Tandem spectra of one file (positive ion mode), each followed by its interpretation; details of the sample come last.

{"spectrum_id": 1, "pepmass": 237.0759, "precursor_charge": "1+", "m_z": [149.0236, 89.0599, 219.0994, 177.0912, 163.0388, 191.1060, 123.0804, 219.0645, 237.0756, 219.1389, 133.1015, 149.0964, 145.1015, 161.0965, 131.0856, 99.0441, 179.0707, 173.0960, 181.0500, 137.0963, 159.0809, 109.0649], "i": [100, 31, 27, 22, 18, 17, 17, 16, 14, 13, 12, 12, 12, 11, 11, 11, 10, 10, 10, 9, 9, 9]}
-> Likely formula C12H12O5 ([M+H]+, ion C12H13O5+). Confidence 0.85. It comes off at 271 s.
Fragment ions: 237.0756 = C12H13O5+ (precursor) | 219.0645 = C12H11O4+ (H2O lost) | 181.0500 = C9H9O4+ (C3H4O lost) | 179.0707 = C10H11O3+ (C2H2O2 lost) | 163.0388 = C9H7O3+ (C3H6O2 lost) | 159.0809 = C11H11O+ (CH2O4 lost) | 149.0964 = C10H13O+ (C2O4 lost) | 149.0236 = C8H5O3+ (C4H8O2 lost) | 137.0963 = C9H13O+ (C3O4 lost) | 131.0856 = C10H11+ (C2H2O5 lost) | 123.0804 = C8H11O+ (C4H2O4 lost) | 109.0649 = C7H9O+ (C5H4O4 lost) | 99.0441 = C5H7O2+ (C7H6O3 lost) | 89.0599 = C4H9O2+ (C8H4O3 lost)

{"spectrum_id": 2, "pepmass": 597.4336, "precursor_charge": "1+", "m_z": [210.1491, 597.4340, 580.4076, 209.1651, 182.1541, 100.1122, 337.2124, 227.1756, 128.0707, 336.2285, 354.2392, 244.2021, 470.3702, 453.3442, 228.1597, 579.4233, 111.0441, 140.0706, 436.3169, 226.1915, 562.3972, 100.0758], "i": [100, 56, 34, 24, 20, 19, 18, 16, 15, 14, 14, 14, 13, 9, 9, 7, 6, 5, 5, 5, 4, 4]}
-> Likely formula C30H56N6O6 ([M+H]+, ion C30H57N6O6+). Likely class: Fatty Acyls. Confidence 0.95. It comes off at 272 s.
Ranked candidates for C30H56N6O6 [M+H]+: NC(=O)CCCCC(=O)NCCCCCCNC(=O)CCCCC(=O)NCCCCCCNC(=O)CCCCC(N)=O (in silico): 0.14 | something else: 0.86
Fragment ions: 597.4340 = C30H57N6O6+ (precursor) | 580.4076 = C30H54N5O6+ (NH3 lost) | 579.4233 = C30H55N6O5+ (H2O lost) | 562.3972 = C30H52N5O5+ (H2O + NH3 lost) | 470.3702 = C24H48N5O4+ (C6H9NO2 lost) | 453.3442 = C24H45N4O4+ (C6H12N2O2 lost) | 436.3169 = C24H42N3O4+ (C6H15N3O2 lost) | 354.2392 = C18H32N3O4+ | 337.2124 = C18H29N2O4+ | 336.2285 = C18H30N3O3+ | 244.2021 = C12H26N3O2+ | 228.1597 = C12H22NO3+ | 227.1756 = C12H23N2O2+ | 226.1915 = C12H24N3O+ | 210.1491 = C12H20NO2+ | 209.1651 = C12H21N2O+ | 182.1541 = C11H20NO+ | 140.0706 = C7H10NO2+ | 128.0707 = C6H10NO2+ | 111.0441 = C6H7O2+ | 100.1122 = C6H14N+

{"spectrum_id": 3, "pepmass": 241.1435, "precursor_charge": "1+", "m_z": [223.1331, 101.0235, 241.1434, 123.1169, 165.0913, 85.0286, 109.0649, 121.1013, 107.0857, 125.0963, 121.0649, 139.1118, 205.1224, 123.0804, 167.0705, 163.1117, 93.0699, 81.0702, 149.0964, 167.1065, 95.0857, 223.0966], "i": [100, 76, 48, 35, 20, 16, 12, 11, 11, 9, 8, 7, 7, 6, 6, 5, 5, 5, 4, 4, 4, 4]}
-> Likely formula C13H20O4 ([M+H]+, ion C13H21O4+). Confidence 0.95. It comes off at 272 s.
Fragment ions: 241.1434 = C13H21O4+ (precursor) | 223.1331 = C13H19O3+ (H2O lost) | 205.1224 = C13H17O2+ (2 H2O lost) | 167.1065 = C10H15O2+ (C3H6O2 lost) | 167.0705 = C9H11O3+ (C4H10O lost) | 165.0913 = C10H13O2+ (C3H8O2 lost) | 163.1117 = C11H15O+ (C2H6O3 lost) | 149.0964 = C10H13O+ (C3H8O3 lost) | 139.1118 = C9H15O+ (C4H6O3 lost) | 125.0963 = C8H13O+ (C5H8O3 lost) | 123.1169 = C9H15+ (C4H6O4 lost) | 123.0804 = C8H11O+ (C5H10O3 lost) | 121.1013 = C9H13+ (C4H8O4 lost) | 121.0649 = C8H9O+ (C5H12O3 lost) | 109.0649 = C7H9O+ (C6H12O3 lost) | 107.0857 = C8H11+ (C5H10O4 lost) | 101.0235 = C4H5O3+ (C9H16O lost) | 95.0857 = C7H11+ (C6H10O4 lost) | 93.0699 = C7H9+ (C6H12O4 lost) | 85.0286 = C4H5O2+ (C9H16O2 lost) | 81.0702 = C6H9+ (C7H12O4 lost)

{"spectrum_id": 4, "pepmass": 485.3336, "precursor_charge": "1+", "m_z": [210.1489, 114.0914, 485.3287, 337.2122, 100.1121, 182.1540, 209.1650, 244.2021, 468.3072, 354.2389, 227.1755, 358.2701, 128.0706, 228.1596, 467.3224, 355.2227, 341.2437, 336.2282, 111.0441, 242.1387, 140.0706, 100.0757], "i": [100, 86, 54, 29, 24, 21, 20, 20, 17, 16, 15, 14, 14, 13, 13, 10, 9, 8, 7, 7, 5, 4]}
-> Not annotated. It comes off at 272 s.

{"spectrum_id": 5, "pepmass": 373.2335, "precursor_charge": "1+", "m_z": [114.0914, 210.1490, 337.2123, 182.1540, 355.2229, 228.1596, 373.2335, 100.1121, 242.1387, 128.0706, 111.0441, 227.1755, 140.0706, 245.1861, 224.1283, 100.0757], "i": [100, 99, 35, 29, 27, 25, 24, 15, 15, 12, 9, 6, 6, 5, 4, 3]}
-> Ion formula C18H33N2O6+; adduct and structure open. Likely class: Carboxylic acids and derivatives. Confidence 1.00. It comes off at 272 s.
Fragment ions: 373.2335 = C18H33N2O6+ (precursor) | 355.2229 = C18H31N2O5+ (H2O lost) | 337.2123 = C18H29N2O4+ (2 H2O lost) | 245.1861 = C12H25N2O3+ (C6H8O3 lost) | 242.1387 = C12H20NO4+ (C6H13NO2 lost) | 228.1596 = C12H22NO3+ (C6H11NO3 lost) | 227.1755 = C12H23N2O2+ (C6H10O4 lost) | 224.1283 = C12H18NO3+ (C6H15NO3 lost) | 210.1490 = C12H20NO2+ (C6H13NO4 lost) | 182.1540 = C11H20NO+ (C7H13NO5 lost) | 140.0706 = C7H10NO2+ | 128.0706 = C6H10NO2+ | 114.0914 = C6H12NO+ | 111.0441 = C6H7O2+ | 100.1121 = C6H14N+

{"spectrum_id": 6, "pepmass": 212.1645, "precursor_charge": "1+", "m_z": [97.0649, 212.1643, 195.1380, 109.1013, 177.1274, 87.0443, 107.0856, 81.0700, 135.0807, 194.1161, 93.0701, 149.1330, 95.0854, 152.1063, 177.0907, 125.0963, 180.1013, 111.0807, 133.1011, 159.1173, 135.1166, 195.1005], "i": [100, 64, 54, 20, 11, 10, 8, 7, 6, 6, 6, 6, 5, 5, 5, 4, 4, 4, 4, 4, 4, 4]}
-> Ion formula C12H22NO2+; adduct and structure open. Confidence 0.99. It comes off at 273 s.
Fragment ions: 212.1643 = C12H22NO2+ (precursor) | 195.1380 = C12H19O2+ (NH3 lost) | 177.1274 = C12H17O+ (H2O + NH3 lost) | 159.1173 = C12H15+ (2 H2O + NH3 lost) | 152.1063 = C9H14NO+ (C3H8O lost) | 149.1330 = C11H17+ (CH5NO2 lost) | 135.1166 = C10H15+ (C2H7NO2 lost) | 135.0807 = C9H11O+ (C3H11NO lost) | 133.1011 = C10H13+ (C2H9NO2 lost) | 125.0963 = C8H13O+ (C4H9NO lost) | 111.0807 = C7H11O+ (C5H11NO lost) | 109.1013 = C8H13+ (C4H9NO2 lost) | 107.0856 = C8H11+ (C4H11NO2 lost) | 97.0649 = C6H9O+ (C6H13NO lost) | 95.0854 = C7H11+ (C5H11NO2 lost) | 93.0701 = C7H9+ (C5H13NO2 lost) | 87.0443 = C4H7O2+ (C8H15N lost) | 81.0700 = C6H9+ (C6H13NO2 lost)

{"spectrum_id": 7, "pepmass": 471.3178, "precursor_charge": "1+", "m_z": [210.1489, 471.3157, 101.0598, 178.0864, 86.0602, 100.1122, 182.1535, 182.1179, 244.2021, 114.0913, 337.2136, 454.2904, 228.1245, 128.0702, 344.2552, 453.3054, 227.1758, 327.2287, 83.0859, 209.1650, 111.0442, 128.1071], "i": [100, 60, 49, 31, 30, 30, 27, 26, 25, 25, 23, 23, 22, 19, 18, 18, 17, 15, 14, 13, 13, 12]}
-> Likely formula C23H42N4O6 ([M+H]+, ion C23H43N4O6+). Confidence 0.93. It comes off at 273 s.
Fragment ions: 471.3157 = C23H43N4O6+ (precursor) | 454.2904 = C23H40N3O6+ (NH3 lost) | 344.2552 = C17H34N3O4+ (C6H9NO2 lost) | 337.2136 = C18H29N2O4+ (C5H14N2O2 lost) | 327.2287 = C17H31N2O4+ (C6H12N2O2 lost) | 244.2021 = C12H26N3O2+ | 227.1758 = C12H23N2O2+ | 210.1489 = C12H20NO2+ | 209.1650 = C12H21N2O+ | 182.1535 = C11H20NO+ | 182.1179 = C10H16NO2+ | 178.0864 = C10H12NO2+ | 128.1071 = C7H14NO+ | 128.0702 = C6H10NO2+ | 114.0913 = C6H12NO+ | 111.0442 = C6H7O2+ | 101.0598 = C5H9O2+ | 100.1122 = C6H14N+ | 86.0602 = C4H8NO+ | 83.0859 = C6H11+

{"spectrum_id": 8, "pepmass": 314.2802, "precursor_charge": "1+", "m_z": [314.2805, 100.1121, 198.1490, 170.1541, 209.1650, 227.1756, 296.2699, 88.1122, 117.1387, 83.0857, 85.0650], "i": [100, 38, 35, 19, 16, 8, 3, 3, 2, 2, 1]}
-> Likely formula C17H35N3O2 ([M+H]+, ion C17H36N3O2+). Confidence 0.98. It comes off at 274 s.
Ranked candidates for C17H35N3O2 [M+H]+: CCCCCNC(=O)CCCCC(=O)NCCCCCCN (in silico): 0.20 | something else: 0.80
Fragment ions: 314.2805 = C17H36N3O2+ (precursor) | 296.2699 = C17H34N3O+ (H2O lost) | 227.1756 = C12H23N2O2+ (C5H13N lost) | 198.1490 = C11H20NO2+ (C6H16N2 lost) | 170.1541 = C10H20NO+ (C7H16N2O lost) | 117.1387 = C6H17N2+ (C11H19NO2 lost) | 100.1121 = C6H14N+ | 88.1122 = C5H14N+ | 83.0857 = C6H11+

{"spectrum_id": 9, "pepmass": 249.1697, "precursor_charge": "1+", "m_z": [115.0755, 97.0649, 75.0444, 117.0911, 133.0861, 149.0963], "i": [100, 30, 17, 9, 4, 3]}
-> Likely formula C12H24O5 ([M+H]+, ion C12H25O5+). Confidence 0.99. It comes off at 274 s.
Fragment ions: 117.0911 = C6H13O2+ (C6H12O3 lost) | 115.0755 = C6H11O2+ (C6H14O3 lost) | 97.0649 = C6H9O+ (C6H16O4 lost) | 75.0444 = C3H7O2+ (C9H18O3 lost)

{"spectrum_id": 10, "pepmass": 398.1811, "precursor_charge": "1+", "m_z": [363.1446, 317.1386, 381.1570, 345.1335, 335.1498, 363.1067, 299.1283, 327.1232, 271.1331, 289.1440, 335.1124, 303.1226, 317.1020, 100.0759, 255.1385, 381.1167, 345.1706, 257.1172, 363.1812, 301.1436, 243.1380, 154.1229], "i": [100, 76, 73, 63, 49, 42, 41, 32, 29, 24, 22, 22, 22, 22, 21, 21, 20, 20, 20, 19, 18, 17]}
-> Ion formula C19H28NO8+; adduct and structure open. Confidence 1.00. It comes off at 277 s.
Fragment ions: 363.1446 = C19H23O7+ (H2O + NH3 lost) | 345.1335 = C19H21O6+ (2 H2O + NH3 lost) | 335.1498 = C18H23O6+ (CH5NO2 lost) | 335.1124 = C17H19O7+ (C2H9NO lost) | 327.1232 = C19H19O5+ (H9NO3 lost) | 317.1386 = C18H21O5+ (CH7NO3 lost) | 317.1020 = C17H17O6+ (C2H11NO2 lost) | 303.1226 = C17H19O5+ (C2H9NO3 lost) | 301.1436 = C18H21O4+ (CH7NO4 lost) | 299.1283 = C18H19O4+ (CH9NO4 lost) | 289.1440 = C17H21O4+ (C2H7NO4 lost) | 271.1331 = C17H19O3+ (C2H9NO5 lost) | 257.1172 = C16H17O3+ (C3H11NO5 lost) | 255.1385 = C17H19O2+ (C2H9NO6 lost) | 243.1380 = C16H19O2+ (C3H9NO6 lost) | 154.1229 = C9H16NO+

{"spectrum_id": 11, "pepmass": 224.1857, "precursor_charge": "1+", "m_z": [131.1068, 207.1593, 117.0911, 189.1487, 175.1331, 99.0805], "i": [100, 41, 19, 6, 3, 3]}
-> Likely formula C10H22O4 ([M+NH4]+, ion C10H26NO4+). Confidence 0.99. It comes off at 277 s.
Ranked candidates for C10H22O4 [M+NH4]+: COCC(C)OCC(C)OCC(C)O: 0.08 | 3-[3-(3-methoxypropoxy)propoxy]propan-1-ol, COCCCOCCCOCCCO: 0.07 | 1-[1-(2-methoxypropoxy)propan-2-yloxy]propan-2-ol, COC(C)COCC(C)OCC(C)O: 0.07 | 1-[2-(2-methoxypropoxy)propoxy]propan-2-ol, COC(C)COC(C)COCC(C)O: 0.03 | something else: 0.75
Fragment ions: 207.1593 = C10H23O4+ (NH3 lost) | 189.1487 = C10H21O3+ (H2O + NH3 lost) | 131.1068 = C7H15O2+ (C3H11NO2 lost) | 117.0911 = C6H13O2+ (C4H13NO2 lost)

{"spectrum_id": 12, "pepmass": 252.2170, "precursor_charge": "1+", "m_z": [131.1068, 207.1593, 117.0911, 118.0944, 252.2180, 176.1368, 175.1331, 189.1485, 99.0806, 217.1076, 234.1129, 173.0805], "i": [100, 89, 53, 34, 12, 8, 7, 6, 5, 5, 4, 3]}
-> Likely formula C12H26O4 ([M+NH4]+, ion C12H30NO4+). Confidence 0.93. It comes off at 278 s.
Fragment ions: 252.2180 = C12H30NO4+ (precursor) | 207.1593 = C10H23O4+ (C2H7N lost) | 189.1485 = C10H21O3+ (C2H9NO lost) | 175.1331 = C9H19O3+ (C3H11NO lost) | 131.1068 = C7H15O2+ (C5H15NO2 lost) | 117.0911 = C6H13O2+ (C6H17NO2 lost) | 99.0806 = C6H11O+ (C6H19NO3 lost)

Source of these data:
Source given for the study: environmental samples
Mass spectrometer: Q Exactive
Setting: coral reef
Material: reef water dissolved organic matter
Title: Moorea2021 Diel PearlJam Recharge
Keywords: Coral reefs, DOM
